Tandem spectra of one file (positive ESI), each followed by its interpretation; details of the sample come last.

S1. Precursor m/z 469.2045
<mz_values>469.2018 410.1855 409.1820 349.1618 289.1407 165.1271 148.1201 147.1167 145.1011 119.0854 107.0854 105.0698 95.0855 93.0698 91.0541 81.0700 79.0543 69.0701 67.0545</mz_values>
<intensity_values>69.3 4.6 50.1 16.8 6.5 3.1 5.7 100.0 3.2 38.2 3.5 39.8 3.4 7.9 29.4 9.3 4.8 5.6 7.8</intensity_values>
<assignment>"C21H34NaO10+ precursor" "" "C19H30NaO8+ loss of C2H4O2" "C17H26NaO6+ loss of C4H8O4" "C15H22NaO4+ loss of C6H12O6" "" "" "C11H15+" "" "C9H11+" "" "C8H9+" "" "C7H9+" "C7H7+" "C6H9+" "C6H7+" "C5H9+" "C5H7+"</assignment>
Annotation: Ion C21H34NaO10+, likely [M+Na]+ of C21H34O10; structure open. Likely class: Carboxylic acids and derivatives. Estimated probability 0.93. Observed at 307 s.

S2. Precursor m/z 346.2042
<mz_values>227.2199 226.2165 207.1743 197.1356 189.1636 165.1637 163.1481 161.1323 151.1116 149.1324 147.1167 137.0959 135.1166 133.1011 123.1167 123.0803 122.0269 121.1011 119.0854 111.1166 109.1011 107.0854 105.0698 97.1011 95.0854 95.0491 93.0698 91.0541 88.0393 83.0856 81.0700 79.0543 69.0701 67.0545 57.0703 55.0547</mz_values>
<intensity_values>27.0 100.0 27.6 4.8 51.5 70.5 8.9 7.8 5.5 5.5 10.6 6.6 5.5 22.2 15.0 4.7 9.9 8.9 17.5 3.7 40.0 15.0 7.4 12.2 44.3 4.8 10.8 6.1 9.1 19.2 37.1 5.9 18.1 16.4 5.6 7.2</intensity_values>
<assignment>"" "C14H28NO+ loss of C3H4O3S" "C14H23O+ loss of C3H9NO3S" "C12H21S+ loss of C5H11NO4" "C14H21+ loss of C3H11NO4S" "C12H21+ loss of C5H11NO4S" "C12H19+ loss of C5H13NO4S" "C12H17+ loss of C5H15NO4S" "C10H15O+ loss of C7H17NO3S" "C11H17+ loss of C6H15NO4S" "C11H15+ loss of C6H17NO4S" "C9H13O+" "C10H15+" "" "C9H15+" "C8H11O+" "C3H8NO2S+" "" "C9H11+" "" "C8H13+" "C8H11+" "C8H9+" "C7H13+" "C7H11+" "C6H7O+" "C7H9+" "C7H7+" "C3H6NO2+" "C6H11+" "C6H9+" "C6H7+" "C5H9+" "C5H7+" "C4H9+" "C4H7+"</assignment>
Annotation: The ion is C17H32NO4S+. Estimated probability 0.97. Observed at 307 s.

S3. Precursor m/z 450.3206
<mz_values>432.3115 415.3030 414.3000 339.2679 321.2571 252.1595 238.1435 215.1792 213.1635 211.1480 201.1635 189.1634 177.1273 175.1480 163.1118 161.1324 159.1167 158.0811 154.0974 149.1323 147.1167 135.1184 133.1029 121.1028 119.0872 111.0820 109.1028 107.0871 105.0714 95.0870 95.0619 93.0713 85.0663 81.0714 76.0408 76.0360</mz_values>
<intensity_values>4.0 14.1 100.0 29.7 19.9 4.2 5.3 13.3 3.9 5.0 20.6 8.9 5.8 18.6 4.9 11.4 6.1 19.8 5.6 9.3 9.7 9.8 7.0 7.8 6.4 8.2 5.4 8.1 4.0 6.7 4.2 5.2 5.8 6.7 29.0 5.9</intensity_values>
<assignment>"C26H42NO4+ loss of H2O" "" "C26H40NO3+ loss of 2 H2O" "C24H35O+ loss of C2H9NO4" "C24H33+ loss of C2H11NO5" "C14H22NO3+ loss of C12H22O2" "C13H20NO3+" "C16H23+" "C16H21+" "C16H19+" "C15H21+" "C14H21+" "C12H17O+" "C13H19+" "C11H15O+" "C12H17+" "C12H15+" "C7H12NO3+" "" "C11H17+" "C11H15+" "" "" "" "" "" "" "" "" "" "" "" "" "" "" ""</assignment>
Annotation: C26H43NO5, seen as [M+H]+. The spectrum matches Glycoursodeoxycholic acid, C12CC(O)CCC1(C)C1CCC3(C)C(C(C)CCC(=O)NCC(=O)O)CCC3C1C(O)C2 (MSI level 2). The spectrum does not separate it from glycodeoxycholic acid (CC(CCC(=O)NCC(=O)O)C1CCC2C3CCC4CC(O)CCC4(C)C3CC(O)C12C). Observed at 304 s.

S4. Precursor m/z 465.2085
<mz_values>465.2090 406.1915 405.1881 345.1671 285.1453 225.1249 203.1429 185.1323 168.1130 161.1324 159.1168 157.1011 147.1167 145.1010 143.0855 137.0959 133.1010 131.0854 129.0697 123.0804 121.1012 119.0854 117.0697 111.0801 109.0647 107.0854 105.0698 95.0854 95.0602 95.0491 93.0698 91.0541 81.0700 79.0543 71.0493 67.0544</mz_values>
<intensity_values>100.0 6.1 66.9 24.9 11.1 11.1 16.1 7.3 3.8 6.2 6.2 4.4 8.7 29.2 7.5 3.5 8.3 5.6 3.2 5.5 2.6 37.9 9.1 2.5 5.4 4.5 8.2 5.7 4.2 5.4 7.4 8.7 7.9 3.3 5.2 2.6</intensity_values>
<assignment>"C22H34NaO9+ precursor" "" "C20H30NaO7+ loss of C2H4O2" "C18H26NaO5+ loss of C4H8O4" "C16H22NaO3+ loss of C6H12O6" "C14H18NaO+" "C14H19O+" "C14H17+" "" "C12H17+" "C12H15+" "C12H13+" "C11H15+" "C11H13+" "C11H11+" "C9H13O+" "" "C10H11+" "C10H9+" "C8H11O+" "" "C9H11+" "C9H9+" "" "C7H9O+" "C8H11+" "C8H9+" "C7H11+" "" "C6H7O+" "C7H9+" "C7H7+" "C6H9+" "C6H7+" "C4H7O+" ""</assignment>
Annotation: Ion C22H34NaO9+, likely [M+Na]+ of C22H34O9; structure open. Estimated probability 0.98. Observed at 304 s.

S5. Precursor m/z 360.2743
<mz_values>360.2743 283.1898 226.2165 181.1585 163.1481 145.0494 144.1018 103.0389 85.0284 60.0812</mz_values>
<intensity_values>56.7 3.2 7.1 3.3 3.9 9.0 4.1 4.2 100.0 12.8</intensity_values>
<assignment>"C19H38NO5+ precursor" "" "C14H28NO+ loss of C5H10O4" "" "" "C6H9O4+" "C7H14NO2+" "C4H7O3+" "C4H5O2+" "C3H10N+"</assignment>
Annotation: Fragments are those of a acylcarnitine. Mass fits CAR 12:0;O, C19H37NO5, as [M+H]+. Observed at 299 s.

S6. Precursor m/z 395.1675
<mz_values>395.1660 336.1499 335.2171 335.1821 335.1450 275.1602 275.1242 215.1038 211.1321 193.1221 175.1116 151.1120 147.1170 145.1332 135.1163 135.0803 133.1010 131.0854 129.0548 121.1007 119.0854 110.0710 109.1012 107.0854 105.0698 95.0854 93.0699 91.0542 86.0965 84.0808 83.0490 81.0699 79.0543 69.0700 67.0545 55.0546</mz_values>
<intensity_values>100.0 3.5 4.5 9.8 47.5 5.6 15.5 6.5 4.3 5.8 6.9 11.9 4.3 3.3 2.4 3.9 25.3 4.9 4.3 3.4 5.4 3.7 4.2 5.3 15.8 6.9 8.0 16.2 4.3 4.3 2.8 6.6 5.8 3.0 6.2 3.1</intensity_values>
<assignment>"C18H28NaO8+ precursor" "" "" "" "C16H24NaO6+ loss of C2H4O2" "C15H24NaO3+ loss of C3H4O5" "C14H20NaO4+ loss of C4H8O4" "C12H16NaO2+ loss of C6H12O6" "C12H19O3+ loss of C6H9NaO5" "C12H17O2+" "C12H15O+" "C10H15O+" "C11H15+" "" "C10H15+" "C9H11O+" "" "C10H11+" "C6H9O3+" "" "C9H11+" "" "C8H13+" "C8H11+" "C8H9+" "C7H11+" "C7H9+" "C7H7+" "" "" "C5H7O+" "C6H9+" "C6H7+" "C5H9+" "C5H7+" "C4H7+"</assignment>
Annotation: Ion C18H28NaO8+, likely [M+Na]+ of C18H28O8; structure open. Likely class: Carboxylic acids and derivatives. Estimated probability 0.96. Observed at 301 s.

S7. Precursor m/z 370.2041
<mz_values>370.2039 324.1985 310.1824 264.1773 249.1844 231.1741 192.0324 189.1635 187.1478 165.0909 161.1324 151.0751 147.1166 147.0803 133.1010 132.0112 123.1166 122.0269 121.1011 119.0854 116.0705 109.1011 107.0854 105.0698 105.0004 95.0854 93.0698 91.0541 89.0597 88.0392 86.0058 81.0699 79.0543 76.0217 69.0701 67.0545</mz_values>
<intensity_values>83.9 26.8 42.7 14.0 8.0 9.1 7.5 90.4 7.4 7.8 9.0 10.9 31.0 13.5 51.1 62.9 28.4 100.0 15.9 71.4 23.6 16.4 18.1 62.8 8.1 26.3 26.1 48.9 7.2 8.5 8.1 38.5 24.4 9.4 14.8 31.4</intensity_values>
<assignment>"C19H32NO4S+ precursor" "C18H30NO2S+ loss of CH2O2" "C17H28NO2S+ loss of C2H4O2" "C16H26NS+ loss of C3H6O4" "C16H25O2+ loss of C3H7NO2S" "C16H23O+ loss of C3H9NO3S" "C6H10NO4S+ loss of C13H22" "C14H21+ loss of C5H11NO4S" "C14H19+ loss of C5H13NO4S" "C10H13O2+" "C12H17+" "C9H11O2+" "C11H15+" "C10H11O+" "" "C4H6NO2S+" "C9H15+" "C3H8NO2S+" "" "C9H11+" "C5H10NO2+" "C8H13+" "C8H11+" "C8H9+" "C3H5O2S+" "C7H11+" "C7H9+" "C7H7+" "" "C3H6NO2+" "C3H4NS+" "C6H9+" "C6H7+" "C2H6NS+" "C5H9+" "C5H7+"</assignment>
Annotation: Ion C19H32NO4S+, likely [M+H]+ of C19H31NO4S; structure open. Estimated probability 0.91. Observed at 303 s.
Possible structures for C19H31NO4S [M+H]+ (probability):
  CCCCCCCC=CC=CC=CC(CC(=O)O)SCC(N)C(=O)O (in silico), p=14%
  other, p=86%

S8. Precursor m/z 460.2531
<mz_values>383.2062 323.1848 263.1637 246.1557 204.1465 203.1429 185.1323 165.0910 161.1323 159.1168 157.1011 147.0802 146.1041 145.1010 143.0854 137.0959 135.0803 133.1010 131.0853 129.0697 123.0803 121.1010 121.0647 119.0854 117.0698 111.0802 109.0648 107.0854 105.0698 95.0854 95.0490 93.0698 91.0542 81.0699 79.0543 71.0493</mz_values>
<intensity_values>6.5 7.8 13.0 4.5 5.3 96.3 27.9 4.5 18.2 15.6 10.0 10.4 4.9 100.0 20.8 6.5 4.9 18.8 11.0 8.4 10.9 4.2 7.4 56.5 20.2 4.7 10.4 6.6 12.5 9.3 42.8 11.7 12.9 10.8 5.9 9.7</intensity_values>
<assignment>"C20H31O7+ loss of C2H7NO2" "C18H27O5+ loss of C4H11NO4" "C16H23O3+ loss of C6H15NO6" "" "" "C14H19O+" "C14H17+" "C10H13O2+" "C12H17+" "C12H15+" "C12H13+" "C10H11O+" "" "C11H13+" "C11H11+" "C9H13O+" "C9H11O+" "" "C10H11+" "C10H9+" "C8H11O+" "" "C8H9O+" "C9H11+" "C9H9+" "C7H11O+" "C7H9O+" "C8H11+" "C8H9+" "C7H11+" "C6H7O+" "C7H9+" "C7H7+" "C6H9+" "C6H7+" "C4H7O+"</assignment>
Annotation: Ion C22H38NO9+, likely [M+NH4]+ of C22H34O9; structure open. Estimated probability 0.96. Observed at 305 s.

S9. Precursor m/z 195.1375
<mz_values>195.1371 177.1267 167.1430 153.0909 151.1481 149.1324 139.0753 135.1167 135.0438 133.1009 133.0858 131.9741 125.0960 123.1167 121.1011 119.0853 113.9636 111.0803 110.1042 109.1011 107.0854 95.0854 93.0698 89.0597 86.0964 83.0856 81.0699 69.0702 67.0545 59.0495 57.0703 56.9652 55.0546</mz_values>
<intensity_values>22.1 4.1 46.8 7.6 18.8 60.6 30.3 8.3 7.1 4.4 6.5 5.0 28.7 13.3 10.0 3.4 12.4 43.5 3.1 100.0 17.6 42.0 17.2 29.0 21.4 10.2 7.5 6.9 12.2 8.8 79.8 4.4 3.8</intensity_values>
<assignment>"C12H19O2+ precursor" "C12H17O+ loss of H2O" "C11H19O+ loss of CO" "C9H13O2+ loss of C3H6" "C11H19+ loss of CO2" "C11H17+ loss of CH2O2" "C8H11O2+ loss of C4H8" "C10H15+ loss of C2H4O2" "" "" "" "" "C8H13O+ loss of C4H6O" "C9H15+ loss of C3H4O2" "" "" "" "C7H11O+ loss of C5H8O" "" "C8H13+ loss of C4H6O2" "C8H11+ loss of C4H8O2" "C7H11+ loss of C5H8O2" "C7H9+ loss of C5H10O2" "" "" "C6H11+ loss of C6H8O2" "C6H9+ loss of C6H10O2" "C5H9+ loss of C7H10O2" "C5H7+ loss of C7H12O2" "C3H7O+ loss of C9H12O" "C4H9+ loss of C8H10O2" "" ""</assignment>
Annotation: Level 4: C12H19O2+. Observed at 307 s.

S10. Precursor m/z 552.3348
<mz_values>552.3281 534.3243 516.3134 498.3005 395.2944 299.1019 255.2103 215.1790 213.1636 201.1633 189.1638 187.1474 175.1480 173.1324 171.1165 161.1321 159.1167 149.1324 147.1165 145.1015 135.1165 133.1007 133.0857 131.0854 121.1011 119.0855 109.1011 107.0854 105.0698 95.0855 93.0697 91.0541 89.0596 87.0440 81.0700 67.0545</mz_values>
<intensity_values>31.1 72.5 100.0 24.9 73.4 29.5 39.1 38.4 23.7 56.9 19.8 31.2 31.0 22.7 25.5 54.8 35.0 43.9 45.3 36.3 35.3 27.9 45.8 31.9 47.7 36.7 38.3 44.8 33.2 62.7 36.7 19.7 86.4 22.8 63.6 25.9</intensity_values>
<assignment>"" "C30H48NO5S+ loss of H2O" "C30H46NO4S+ loss of 2 H2O" "C27H46O6S+•" "C27H39O2+ loss of C3H11NO4S" "" "C19H27+" "C16H23+" "C16H21+" "C15H21+" "C14H21+" "C14H19+" "C13H19+" "C13H17+" "C13H15+" "C12H17+" "C12H15+" "C11H17+" "C11H15+" "C11H13+" "C10H15+" "" "" "C10H11+" "" "C9H11+" "C8H13+" "C8H11+" "C8H9+" "C7H11+" "C7H9+" "C7H7+" "" "C4H7O2+" "C6H9+" "C5H7+"</assignment>
Annotation: The ion is C30H50NO6S+. Likely class: Steroids and steroid derivatives. Estimated probability 0.96. Observed at 306 s.

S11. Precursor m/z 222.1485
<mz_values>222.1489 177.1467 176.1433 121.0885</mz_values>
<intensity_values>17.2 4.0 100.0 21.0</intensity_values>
<assignment>"C13H20NO2+ precursor" "" "C12H18N+ loss of CH2O2" ""</assignment>
Annotation: The ion is C13H20NO2+. Estimated probability 1.00. Observed at 302 s.

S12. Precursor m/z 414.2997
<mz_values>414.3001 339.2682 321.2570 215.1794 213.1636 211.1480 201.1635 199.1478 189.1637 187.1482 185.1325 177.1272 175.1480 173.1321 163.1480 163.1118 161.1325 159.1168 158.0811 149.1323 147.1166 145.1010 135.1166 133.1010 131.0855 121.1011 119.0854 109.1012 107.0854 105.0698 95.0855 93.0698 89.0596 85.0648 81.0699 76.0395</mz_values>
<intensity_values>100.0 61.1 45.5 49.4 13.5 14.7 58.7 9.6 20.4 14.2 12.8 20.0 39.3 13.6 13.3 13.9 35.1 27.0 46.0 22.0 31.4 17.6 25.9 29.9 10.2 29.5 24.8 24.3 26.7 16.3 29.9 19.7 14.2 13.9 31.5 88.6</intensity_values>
<assignment>"C26H40NO3+ precursor" "C24H35O+ loss of C2H5NO2" "C24H33+ loss of C2H7NO3" "C16H23+ loss of C10H17NO3" "C16H21+" "C16H19+" "C15H21+" "C15H19+" "C14H21+" "C14H19+" "C14H17+" "C12H17O+" "C13H19+" "C13H17+" "C12H19+" "C11H15O+" "C12H17+" "C12H15+" "C7H12NO3+" "C11H17+" "C11H15+" "C11H13+" "C10H15+" "" "C10H11+" "" "C9H11+" "C8H13+" "C8H11+" "C8H9+" "C7H11+" "C7H9+" "" "C5H9O+" "C6H9+" "C2H6NO2+"</assignment>
Annotation: The ion is C26H40NO3+. Likely class: Steroids and steroid derivatives. Possibly formed in the source. Estimated probability 1.00. Observed at 304 s.

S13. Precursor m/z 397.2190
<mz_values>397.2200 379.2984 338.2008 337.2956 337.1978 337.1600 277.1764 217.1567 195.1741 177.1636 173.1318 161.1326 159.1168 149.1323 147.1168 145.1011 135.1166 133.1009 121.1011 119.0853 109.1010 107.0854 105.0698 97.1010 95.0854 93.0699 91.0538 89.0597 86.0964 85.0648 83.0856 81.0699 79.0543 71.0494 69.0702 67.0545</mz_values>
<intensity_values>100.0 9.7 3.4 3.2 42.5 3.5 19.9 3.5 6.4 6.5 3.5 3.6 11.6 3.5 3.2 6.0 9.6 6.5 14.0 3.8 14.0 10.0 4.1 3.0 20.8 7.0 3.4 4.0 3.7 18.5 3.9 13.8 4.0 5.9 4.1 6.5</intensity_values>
<assignment>"C19H34NaO7+ precursor" "" "" "" "C17H30NaO5+ loss of C2H4O2" "" "C15H26NaO3+ loss of C4H8O4" "C13H22NaO+ loss of C6H12O6" "C13H23O+" "C13H21+" "C13H17+" "C12H17+" "C12H15+" "C11H17+" "C11H15+" "C11H13+" "C10H15+" "" "" "C9H11+" "C8H13+" "C8H11+" "C8H9+" "C7H13+" "C7H11+" "C7H9+" "C7H7+" "C4H9O2+" "" "C5H9O+" "C6H11+" "C6H9+" "C6H7+" "C4H7O+" "C5H9+" "C5H7+"</assignment>
Annotation: Ion C19H34NaO7+, likely [M+Na]+ of C19H34O7; structure open. Estimated probability 0.93. Observed at 303 s.

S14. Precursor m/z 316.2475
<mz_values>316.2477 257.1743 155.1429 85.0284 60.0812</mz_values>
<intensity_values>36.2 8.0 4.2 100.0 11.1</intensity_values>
<assignment>"C17H34NO4+ precursor" "C14H25O4+ loss of C3H9N" "C10H19O+ loss of C7H15NO3" "C4H5O2+" "C3H10N+"</assignment>
Annotation: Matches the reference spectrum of CAR 10:0: C17H33NO4, ion [M+H]+. Class: acylcarnitine. Observed at 300 s.

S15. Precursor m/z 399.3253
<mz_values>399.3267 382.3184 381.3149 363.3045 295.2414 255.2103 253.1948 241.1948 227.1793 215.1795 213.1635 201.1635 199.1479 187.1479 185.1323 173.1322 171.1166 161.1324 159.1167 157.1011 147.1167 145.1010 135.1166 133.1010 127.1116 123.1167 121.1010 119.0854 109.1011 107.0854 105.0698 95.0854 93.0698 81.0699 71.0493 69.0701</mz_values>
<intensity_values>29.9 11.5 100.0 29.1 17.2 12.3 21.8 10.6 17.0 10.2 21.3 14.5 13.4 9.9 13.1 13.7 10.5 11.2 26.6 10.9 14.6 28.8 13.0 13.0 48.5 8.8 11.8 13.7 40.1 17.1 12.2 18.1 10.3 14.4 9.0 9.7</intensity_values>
<assignment>"C27H43O2+ precursor" "" "C27H41O+ loss of H2O" "C27H39+ loss of 2 H2O" "C22H31+ loss of C5H12O2" "C19H27+ loss of C8H16O2" "C19H25+ loss of C8H18O2" "C18H25+ loss of C9H18O2" "C17H23+ loss of C10H20O2" "C16H23+ loss of C11H20O2" "C16H21+ loss of C11H22O2" "C15H21+ loss of C12H22O2" "C15H19+" "C14H19+" "C14H17+" "C13H17+" "C13H15+" "C12H17+" "C12H15+" "C12H13+" "C11H15+" "C11H13+" "C10H15+" "" "C8H15O+" "C9H15+" "" "C9H11+" "C8H13+" "C8H11+" "C8H9+" "C7H11+" "C7H9+" "C6H9+" "C4H7O+" "C5H9+"</assignment>
Annotation: The ion is C27H43O2+. Estimated probability 1.00. Observed at 298 s.

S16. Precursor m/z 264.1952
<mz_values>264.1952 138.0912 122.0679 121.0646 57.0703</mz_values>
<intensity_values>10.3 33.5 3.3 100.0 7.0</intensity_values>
<assignment>"C16H26NO2+ precursor" "C8H12NO+ loss of C8H14O" "" "C8H9O+ loss of C8H17NO" "C4H9+"</assignment>
Annotation: Level 2: C16H25NO2 | [M+H]+ | CCCCCCCC(=O)NCCc1ccc(O)cc1. Observed at 300 s.

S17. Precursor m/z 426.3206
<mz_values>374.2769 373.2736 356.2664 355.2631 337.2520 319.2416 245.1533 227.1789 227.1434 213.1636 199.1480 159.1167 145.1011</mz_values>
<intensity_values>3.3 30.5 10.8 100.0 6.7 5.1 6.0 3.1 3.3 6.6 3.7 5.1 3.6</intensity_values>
<assignment>"" "C24H37O3+ loss of 2 H2O + NH3" "" "C24H35O2+ loss of H9NO3" "C24H33O+ loss of H11NO4" "" "" "C17H23+ loss of C7H21NO5" "C16H19O+ loss of C8H25NO4" "C16H21+" "C15H19+" "C12H15+" "C11H13+"</assignment>
Annotation: Level 2: cholic acid | C24H40O5 | [M+NH4]+ | CC(CCC(=O)O)C1CCC2C3C(O)CC4CC(O)CCC4(C)C3CC(O)C12C. Observed at 297 s.

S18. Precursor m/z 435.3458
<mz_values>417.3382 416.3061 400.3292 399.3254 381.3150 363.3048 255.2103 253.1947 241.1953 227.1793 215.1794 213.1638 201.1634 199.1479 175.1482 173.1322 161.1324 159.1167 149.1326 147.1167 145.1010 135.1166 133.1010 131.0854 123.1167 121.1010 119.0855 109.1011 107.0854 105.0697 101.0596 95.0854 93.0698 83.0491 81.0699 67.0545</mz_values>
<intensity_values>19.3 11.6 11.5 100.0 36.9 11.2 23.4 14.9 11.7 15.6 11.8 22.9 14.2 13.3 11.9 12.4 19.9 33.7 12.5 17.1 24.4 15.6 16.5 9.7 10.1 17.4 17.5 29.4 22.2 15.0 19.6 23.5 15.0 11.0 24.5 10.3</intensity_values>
<assignment>"C27H45O3+ loss of H2O" "" "" "C27H43O2+ loss of 2 H2O" "C27H41O+ loss of 3 H2O" "C27H39+ loss of H8O4" "" "" "" "C17H23+" "C16H23+" "C16H21+" "C15H21+" "C15H19+" "C13H19+" "C13H17+" "C12H17+" "C12H15+" "C11H17+" "C11H15+" "C11H13+" "C10H15+" "" "C10H11+" "C9H15+" "" "C9H11+" "C8H13+" "C8H11+" "C8H9+" "C5H9O2+" "C7H11+" "C7H9+" "C5H7O+" "C6H9+" "C5H7+"</assignment>
Annotation: The ion is C27H47O4+. Likely class: Steroids and steroid derivatives. Estimated probability 1.00. Observed at 303 s.

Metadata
Sample origin: Homo sapiens
Mass spectrometer: Q Exactive
Study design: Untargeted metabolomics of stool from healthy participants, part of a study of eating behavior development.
Clinical group: healthy
Material: stool
Extract: ethanol-water (9:1)
Method: C18 RP-UHPLC, Q Exactive, positive mode
Study: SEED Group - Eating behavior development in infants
Tags: Metabolomics
Accession: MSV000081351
